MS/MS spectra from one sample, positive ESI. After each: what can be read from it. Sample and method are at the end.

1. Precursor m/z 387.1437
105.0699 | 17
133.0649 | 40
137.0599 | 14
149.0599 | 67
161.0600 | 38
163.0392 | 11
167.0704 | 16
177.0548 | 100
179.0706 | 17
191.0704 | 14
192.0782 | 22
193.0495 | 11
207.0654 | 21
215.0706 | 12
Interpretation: Ion formula C21H23O7+; adduct and structure open. Retention 3.1 min.
Assigned peaks: 215.0706 = C13H11O3+ | 207.0654 = C11H11O4+ | 193.0495 = C10H9O4+ | 192.0782 = C11H12O3+• | 191.0704 = C11H11O3+ | 179.0706 = C10H11O3+ | 177.0548 = C10H9O3+ | 167.0704 = C9H11O3+ | 163.0392 = C9H7O3+ | 161.0600 = C10H9O2+ | 149.0599 = C9H9O2+ | 137.0599 = C8H9O2+ | 133.0649 = C9H9O+ | 105.0699 = C8H9+

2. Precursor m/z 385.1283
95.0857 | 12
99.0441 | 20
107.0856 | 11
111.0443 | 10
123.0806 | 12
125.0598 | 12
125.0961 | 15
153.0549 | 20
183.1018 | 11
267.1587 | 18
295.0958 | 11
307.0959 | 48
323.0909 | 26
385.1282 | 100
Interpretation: Ion formula probably C21H21O7+. Retention 3.6 min.
Assigned peaks: 385.1282 = precursor | 323.0909 = C19H15O5+ (loss of C2H6O2) | 307.0959 = C19H15O4+ (loss of C2H6O3) | 295.0958 = C18H15O4+ (loss of C3H6O3) | 183.1018 = C10H15O3+ | 153.0549 = C8H9O3+ | 125.0598 = C7H9O2+ | 111.0443 = C6H7O2+ | 107.0856 = C8H11+ | 99.0441 = C5H7O2+ | 95.0857 = C7H11+

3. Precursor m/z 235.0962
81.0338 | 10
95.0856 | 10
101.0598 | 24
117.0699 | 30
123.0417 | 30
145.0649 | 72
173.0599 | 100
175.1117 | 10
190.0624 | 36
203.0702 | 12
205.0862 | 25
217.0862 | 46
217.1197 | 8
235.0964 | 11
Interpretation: Ion formula C13H15O4+; adduct and structure open. Retention 2.7 min.
Assigned peaks: 235.0964 = precursor | 217.0862 = C13H13O3+ (loss of H2O) | 205.0862 = C12H13O3+ (loss of CH2O) | 203.0702 = C12H11O3+ (loss of CH4O) | 190.0624 = C11H10O3+• | 173.0599 = C11H9O2+ (loss of C2H6O2) | 145.0649 = C10H9O+ (loss of C3H6O3) | 117.0699 = C9H9+ | 101.0598 = C5H9O2+ | 95.0856 = C7H11+ | 81.0338 = C5H5O+

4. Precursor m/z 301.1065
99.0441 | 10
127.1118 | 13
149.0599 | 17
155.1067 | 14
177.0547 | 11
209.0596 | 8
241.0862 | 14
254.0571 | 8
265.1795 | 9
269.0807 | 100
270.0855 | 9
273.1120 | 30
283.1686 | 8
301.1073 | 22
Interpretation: Ion formula C17H17O5+; adduct and structure open. Retention 3.6 min.
Assigned peaks: 301.1073 = precursor | 273.1120 = C16H17O4+ (loss of CO) | 269.0807 = C16H13O4+ (loss of CH4O) | 241.0862 = C15H13O3+ (loss of C2H4O2) | 209.0596 = C14H9O2+ (loss of C3H8O3) | 177.0547 = C10H9O3+ | 149.0599 = C9H9O2+ | 99.0441 = C5H7O2+

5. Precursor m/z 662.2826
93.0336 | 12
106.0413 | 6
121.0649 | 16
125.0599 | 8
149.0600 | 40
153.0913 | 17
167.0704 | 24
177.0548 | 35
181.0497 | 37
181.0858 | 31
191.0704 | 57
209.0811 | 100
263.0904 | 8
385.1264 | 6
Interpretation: Ion C33H44NO13+, likely [M+NH4]+ of C33H40O13; structure open. Retention 3.4 min.
Assigned peaks: 263.0904 = C14H15O5+ | 209.0811 = C11H13O4+ | 191.0704 = C11H11O3+ | 181.0858 = C10H13O3+ | 181.0497 = C9H9O4+ | 177.0548 = C10H9O3+ | 167.0704 = C9H11O3+ | 153.0913 = C9H13O2+ | 149.0600 = C9H9O2+ | 125.0599 = C7H9O2+ | 121.0649 = C8H9O+ | 93.0336 = C6H5O+

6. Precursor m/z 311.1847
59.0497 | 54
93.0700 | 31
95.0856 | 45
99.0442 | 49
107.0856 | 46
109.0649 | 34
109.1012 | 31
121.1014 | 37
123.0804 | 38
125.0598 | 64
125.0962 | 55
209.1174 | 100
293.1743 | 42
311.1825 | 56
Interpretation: Unknown. Retention 2.8 min.

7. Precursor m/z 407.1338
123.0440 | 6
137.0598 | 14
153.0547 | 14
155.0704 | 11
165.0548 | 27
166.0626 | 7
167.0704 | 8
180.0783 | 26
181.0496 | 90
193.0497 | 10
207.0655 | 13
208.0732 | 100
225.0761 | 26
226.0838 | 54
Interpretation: Ion C20H23O9+, likely [M+H]+ of C20H22O9; structure open. Retention 3.1 min.
Assigned peaks: 226.0838 = C11H14O5+• | 225.0761 = C11H13O5+ | 208.0732 = C11H12O4+• | 207.0655 = C11H11O4+ | 193.0497 = C10H9O4+ | 181.0496 = C9H9O4+ | 180.0783 = C10H12O3+• | 167.0704 = C9H11O3+ | 165.0548 = C9H9O3+ | 155.0704 = C8H11O3+ | 153.0547 = C8H9O3+ | 137.0598 = C8H9O2+ | 123.0440 = C7H7O2+
Possible structures for C20H22O9 [M+H]+ (probability): COc1cc(C(=O)C(CO)Oc2c(OC)cc(C=O)cc2OC)cc(OC)c1O (in silico): 0.13 | not listed: 0.87

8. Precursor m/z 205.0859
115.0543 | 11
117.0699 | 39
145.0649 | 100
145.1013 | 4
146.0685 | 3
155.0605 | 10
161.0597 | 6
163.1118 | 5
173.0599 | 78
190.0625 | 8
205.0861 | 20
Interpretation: Ion formula C12H13O3+; adduct and structure open. May be an in-source fragment of scan 3. Retention 2.7 min.
Assigned peaks: 205.0861 = precursor | 173.0599 = C11H9O2+ (loss of CH4O) | 161.0597 = C10H9O2+ (loss of C2H4O) | 145.0649 = C10H9O+ (loss of C2H4O2) | 117.0699 = C9H9+ (loss of C3H4O3) | 115.0543 = C9H7+ (loss of C3H6O3)

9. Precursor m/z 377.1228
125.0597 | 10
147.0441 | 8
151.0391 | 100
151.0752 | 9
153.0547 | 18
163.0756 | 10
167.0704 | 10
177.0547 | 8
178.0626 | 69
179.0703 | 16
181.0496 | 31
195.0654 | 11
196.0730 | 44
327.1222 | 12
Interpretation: Ion C19H21O8+, likely [M+H]+ of C19H20O8; structure open. Retention 3.1 min.
Assigned peaks: 196.0730 = C10H12O4+• | 195.0654 = C10H11O4+ | 181.0496 = C9H9O4+ | 179.0703 = C10H11O3+ | 178.0626 = C10H10O3+• | 177.0547 = C10H9O3+ | 167.0704 = C9H11O3+ | 163.0756 = C10H11O2+ | 153.0547 = C8H9O3+ | 151.0752 = C9H11O2+ | 151.0391 = C8H7O3+ | 147.0441 = C9H7O2+ | 125.0597 = C7H9O2+

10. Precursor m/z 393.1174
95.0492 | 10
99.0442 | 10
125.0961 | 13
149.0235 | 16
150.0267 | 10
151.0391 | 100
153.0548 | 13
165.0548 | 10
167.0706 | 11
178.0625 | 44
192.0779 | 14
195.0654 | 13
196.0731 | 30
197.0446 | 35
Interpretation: Ion C19H21O9+, likely [M+H]+ of C19H20O9; structure open. Retention 2.9 min.
Assigned peaks: 197.0446 = C9H9O5+ | 196.0731 = C10H12O4+• | 195.0654 = C10H11O4+ | 192.0779 = C11H12O3+• | 178.0625 = C10H10O3+• | 167.0706 = C9H11O3+ | 165.0548 = C9H9O3+ | 153.0548 = C8H9O3+ | 151.0391 = C8H7O3+ | 149.0235 = C8H5O3+ | 99.0442 = C5H7O2+ | 95.0492 = C6H7O+
Possible structures for C19H20O9 [M+H]+ (probability): COc1cc(C(=O)C(CO)Oc2c(OC)cc(C(=O)O)cc2OC)ccc1O (in silico): 0.18 | not listed: 0.82

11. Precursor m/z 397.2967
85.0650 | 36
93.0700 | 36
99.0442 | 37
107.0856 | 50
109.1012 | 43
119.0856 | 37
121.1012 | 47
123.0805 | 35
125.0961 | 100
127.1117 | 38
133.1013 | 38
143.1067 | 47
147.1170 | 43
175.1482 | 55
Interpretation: Level 4: C23H40O5 | [M+H]+. Retention 3.5 min.
Assigned peaks: 175.1482 = C13H19+ | 147.1170 = C11H15+ | 143.1067 = C8H15O2+ | 127.1117 = C8H15O+ | 119.0856 = C9H11+ | 109.1012 = C8H13+ | 107.0856 = C8H11+ | 99.0442 = C5H7O2+ | 93.0700 = C7H9+ | 85.0650 = C5H9O+

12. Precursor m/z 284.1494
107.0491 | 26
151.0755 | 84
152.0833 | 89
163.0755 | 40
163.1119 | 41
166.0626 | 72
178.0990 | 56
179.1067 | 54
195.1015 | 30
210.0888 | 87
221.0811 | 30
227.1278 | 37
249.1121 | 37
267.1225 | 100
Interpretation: Ion C14H22NO5+, likely [M+NH4]+ of C14H18O5; structure open. Retention 3.1 min.
Assigned peaks: 267.1225 = C14H19O5+ (loss of NH3) | 249.1121 = C14H17O4+ (loss of H2O + NH3) | 227.1278 = C12H19O4+ (loss of C2H3NO) | 221.0811 = C12H13O4+ (loss of C2H9NO) | 210.0888 = C11H14O4+• | 195.1015 = C11H15O3+ (loss of C3H7NO2) | 179.1067 = C11H15O2+ | 178.0990 = C11H14O2+• | 166.0626 = C9H10O3+• | 163.1119 = C11H15O+ | 163.0755 = C10H11O2+ | 152.0833 = C9H12O2+• | 151.0755 = C9H11O2+ | 107.0491 = C7H7O+

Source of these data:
Source: Homo sapiens
Mass spectrometer: Q Exactive
Study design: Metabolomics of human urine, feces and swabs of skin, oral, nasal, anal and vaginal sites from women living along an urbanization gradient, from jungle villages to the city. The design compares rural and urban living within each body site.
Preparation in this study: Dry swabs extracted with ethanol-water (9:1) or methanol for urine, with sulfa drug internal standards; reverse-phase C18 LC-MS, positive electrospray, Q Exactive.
Run details: method: C18 positive ESI, Q Exactive; clinical group: healthy; material: oral cavity; extract: ethanol-water (9:1)
Study: Amerindians UrbanizationGradient
MassIVE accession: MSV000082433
